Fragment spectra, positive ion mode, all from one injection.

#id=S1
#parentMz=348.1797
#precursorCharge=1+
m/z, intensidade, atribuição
79.0541, 2.2, 
107.0853, 3.4, 
108.0441, 2.4, 
112.0391, 11.6, C5H6NO2+
114.0548, 2.5, 
126.0547, 3.1, 
130.0497, 2.5, 
133.1010, 4.2, C10H13+
136.0392, 4.3, C7H6NO2+
140.0340, 11.9, C6H6NO3+
147.1165, 2.5, 
151.0724, 3.2, 
154.0496, 20.5, C7H8NO3+ (loss of C12H18O2)
164.0338, 6.6, C8H6NO3+ (loss of C11H20O2)
182.0444, 100.0, C8H8NO4+ (loss of C11H18O)
183.0479, 4.9, 
210.1122, 6.0, C11H16NO3+ (loss of C8H10O2)
223.0844, 2.1, 
224.0913, 2.2, 
274.1796, 2.0, 
302.1750, 4.6, C18H24NO3+ (loss of CH2O2)
312.1589, 6.0, C19H22NO3+ (loss of 2 H2O)
330.1693, 87.2, C19H24NO4+ (loss of H2O)
331.1725, 10.9, 
348.1799, 46.5, C19H26NO5+ precursor
Interpretation: Ion C19H26NO5+, likely [M+H]+ of C19H25NO5; structure open. Eluted at 3.6 min.

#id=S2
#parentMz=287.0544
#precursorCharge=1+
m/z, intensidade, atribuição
68.9971, 10.0, C3HO2+
113.0595, 10.9, 
161.0595, 2.2, 
185.0595, 2.8, 
187.0750, 3.5, 
189.0544, 2.5, 
191.0700, 13.8, 
203.0338, 3.2, 
203.0698, 4.1, C12H11O3+ (loss of C3O3)
213.0543, 100.0, C13H9O3+ (loss of C2H2O3)
214.0577, 8.0, 
215.0699, 5.6, C13H11O3+ (loss of C2O3)
217.0491, 9.2, C12H9O4+ (loss of C3H2O2)
219.0648, 69.3, 
220.0680, 4.9, 
231.0648, 8.6, C13H11O4+ (loss of C2O2)
241.0491, 4.6, C14H9O4+ (loss of CH2O2)
243.0648, 27.1, C14H11O4+ (loss of CO2)
244.0683, 2.2, 
245.0440, 15.1, C13H9O5+ (loss of C2H2O)
246.0473, 2.3, 
259.0596, 16.9, C14H11O5+ (loss of CO)
263.0548, 2.7, 
269.0440, 28.4, C15H9O5+ (loss of H2O)
270.0472, 2.8, 
287.0545, 42.7, C15H11O6+ precursor
Interpretation: Ion formula C15H11O6+; adduct and structure open. Eluted at 3.5 min.

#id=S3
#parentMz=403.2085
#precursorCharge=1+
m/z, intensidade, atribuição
70.0651, 0.7, 
86.0963, 2.0, 
120.0573, 0.9, 
132.1016, 0.7, 
163.0366, 0.8, 
201.1231, 1.4, 
213.1231, 1.0, 
245.1509, 3.2, C14H22NaO2+ (loss of C7H10O4)
247.1289, 1.7, 
263.1615, 33.3, C14H24NaO3+ (loss of C7H8O3)
264.1647, 2.7, 
283.0606, 1.0, 
309.0658, 0.8, 
367.0808, 1.0, 
371.1550, 0.7, 
385.0944, 0.8, 
385.2003, 2.1, 
403.2087, 100.0, C21H32NaO6+ precursor
Interpretation: Ion C21H32NaO6+, likely [M+Na]+ of C21H32O6; structure open. Eluted at 3.6 min.

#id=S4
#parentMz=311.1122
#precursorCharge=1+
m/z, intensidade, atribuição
86.0963, 8.6, 
122.0543, 7.7, 
123.1167, 5.1, C9H15+ (loss of C6H4O7)
150.0912, 49.8, 
168.1017, 11.6, 
193.0495, 3.8, 
194.0813, 5.5, 
201.0907, 6.3, C13H13O2+ (loss of C2H6O5)
205.0857, 5.5, C12H13O3+ (loss of C3H6O4)
213.0908, 8.0, C14H13O2+ (loss of CH6O5)
215.0701, 3.4, 
219.0649, 6.9, C12H11O4+ (loss of C3H8O3)
221.0441, 5.7, C11H9O5+ (loss of C4H10O2)
229.0857, 20.0, C14H13O3+ (loss of CH6O4)
231.1011, 6.0, C14H15O3+ (loss of CH4O4)
233.0805, 6.0, C13H13O4+ (loss of C2H6O3)
239.0699, 7.6, C15H11O3+ (loss of H8O4)
243.0649, 3.9, 
247.0597, 6.5, C13H11O5+ (loss of C2H8O2)
247.0963, 3.7, 
257.0805, 100.0, C15H13O4+ (loss of 3 H2O)
258.0841, 10.0, 
265.0707, 10.1, C13H13O6+ (loss of C2H6O)
275.0912, 56.6, C15H15O5+ (loss of 2 H2O)
276.0944, 5.8, 
293.1011, 13.9, C15H17O6+ (loss of H2O)
293.1490, 12.8, 
311.1098, 5.6, C15H19O7+ precursor
Interpretation: Ion C15H19O7+, likely [M+H]+ of C15H18O7; structure open. Eluted at 3.5 min.

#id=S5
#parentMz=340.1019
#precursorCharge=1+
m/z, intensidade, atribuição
191.0700, 6.2, C11H11O3+ (loss of C4H7NO5)
213.0540, 6.2, C13H9O3+ (loss of C2H9NO5)
215.0696, 2.8, 
217.0855, 5.6, C13H13O3+ (loss of C2H5NO5)
219.0648, 46.3, C12H11O4+ (loss of C3H7NO4)
220.0681, 2.9, 
233.0802, 3.0, 
243.0648, 17.9, C14H11O4+ (loss of CH7NO4)
245.0441, 9.6, C13H9O5+ (loss of C2H9NO3)
259.0597, 4.4, C14H11O5+ (loss of CH7NO3)
261.0754, 100.0, C14H13O5+ (loss of CH5NO3)
262.0787, 7.9, 
263.0546, 33.7, C13H11O6+ (loss of C2H7NO2)
264.0576, 2.7, 
269.0441, 17.2, C15H9O5+ (loss of H9NO3)
287.0545, 6.2, C15H11O6+ (loss of 2 H2O + NH3)
305.0649, 60.3, C15H13O7+ (loss of H2O + NH3)
306.0683, 4.6, 
323.0755, 9.8, C15H15O8+ (loss of NH3)
Interpretation: Ion formula C15H18NO8+; adduct and structure open. Eluted at 3.5 min.

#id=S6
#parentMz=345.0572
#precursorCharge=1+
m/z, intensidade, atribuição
102.0912, 0.6, 
116.0703, 1.0, 
191.0701, 2.8, C11H11O3+ (loss of C4H3NaO5)
213.0545, 1.1, C13H9O3+ (loss of C2H5NaO5)
215.0694, 0.7, 
217.0854, 3.7, C13H13O3+ (loss of C2HNaO5)
219.0648, 5.0, C12H11O4+ (loss of C3H3NaO4)
243.0645, 2.1, C14H11O4+ (loss of CH3NaO4)
245.0442, 1.3, C13H9O5+ (loss of C2H5NaO3)
257.0784, 0.9, C13H14NaO4+ (loss of C2O4)
261.0754, 10.0, C14H13O5+ (loss of CHNaO3)
263.0556, 1.8, C13H11O6+ (loss of C2H3NaO2)
269.0440, 1.0, C15H9O5+ (loss of H5NaO3)
283.0573, 1.3, C14H12NaO5+ (loss of CH2O3)
287.0551, 2.1, C15H11O6+ (loss of H3NaO2)
301.0677, 1.6, C14H14NaO6+ (loss of CO2)
305.0647, 1.9, C15H13O7+ (loss of HNaO)
327.0468, 18.2, C15H12NaO7+ (loss of H2O)
328.0503, 1.8, 
345.0574, 100.0, C15H14NaO8+ precursor
Interpretation: Ion formula probably C15H14NaO8+. Eluted at 3.5 min.

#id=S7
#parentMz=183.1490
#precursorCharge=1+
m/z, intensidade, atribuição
55.0545, 2.7, 
57.0701, 26.2, C4H9+ (loss of C6H10N2O)
72.0807, 100.0, C4H10N+ (loss of C6H9NO)
73.0840, 2.4, 
83.0490, 8.3, C5H7O+ (loss of C5H12N2)
84.0807, 2.5, 
85.0647, 2.0, 
97.0646, 2.3, 
100.0755, 75.9, C5H10NO+ (loss of C5H9N)
101.0788, 2.4, 
121.0647, 2.1, 
125.0595, 18.3, 
139.0752, 25.0, 
156.1380, 11.7, C9H18NO+ (loss of HCN)
157.0856, 3.0, 
166.0860, 6.7, 
167.0700, 13.3, 
183.1489, 2.1, C10H19N2O+ precursor
Interpretation: Ion formula C10H19N2O+; adduct and structure open. Eluted at 3.5 min.

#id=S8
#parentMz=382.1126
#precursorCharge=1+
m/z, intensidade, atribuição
69.0699, 12.4, C5H9+
123.0439, 14.7, C7H7O2+
139.0500, 15.5, 
141.0547, 7.6, C7H9O3+
145.1010, 15.3, C11H13+
179.1178, 9.5, 
187.1479, 12.9, C14H19+ (loss of C3HNO9)
205.1586, 8.9, 
207.1131, 14.2, 
217.0855, 7.0, C13H13O3+ (loss of C4H7NO6)
219.0650, 47.0, C12H11O4+ (loss of C5H9NO5)
235.1077, 35.5, 
243.0649, 19.6, C14H11O4+ (loss of C3H9NO5)
245.0444, 9.1, C13H9O5+ (loss of C4H11NO4)
259.1326, 11.4, 
261.0755, 100.0, C14H13O5+ (loss of C3H7NO4)
262.0790, 8.8, 
263.0548, 31.6, C13H11O6+ (loss of C4H9NO3)
269.0442, 15.6, C15H9O5+ (loss of C2H11NO4)
273.1475, 7.0, 
275.0365, 8.5, 
305.0652, 53.6, C15H13O7+ (loss of C2H7NO2)
327.1950, 19.7, 
329.2110, 9.0, 
336.1912, 9.0, 
341.1357, 7.2, 
345.2053, 13.5, 
363.2171, 7.6, 
Interpretation: Ion C17H20NO9+, likely [M+NH4]+ of C17H16O9; structure open. Eluted at 3.6 min.

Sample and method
Sample origin: Alternaria
Mass spectrometer: Q Exactive
Study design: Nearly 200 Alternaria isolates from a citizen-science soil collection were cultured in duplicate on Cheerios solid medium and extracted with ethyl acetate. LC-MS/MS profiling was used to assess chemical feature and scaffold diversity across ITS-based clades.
Extract: ethyl acetate
Material: fungal culture extract
Time: 3 weeks
Method: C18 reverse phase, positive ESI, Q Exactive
Data set: Chemical and Genetic Fungal Diversity
MassIVE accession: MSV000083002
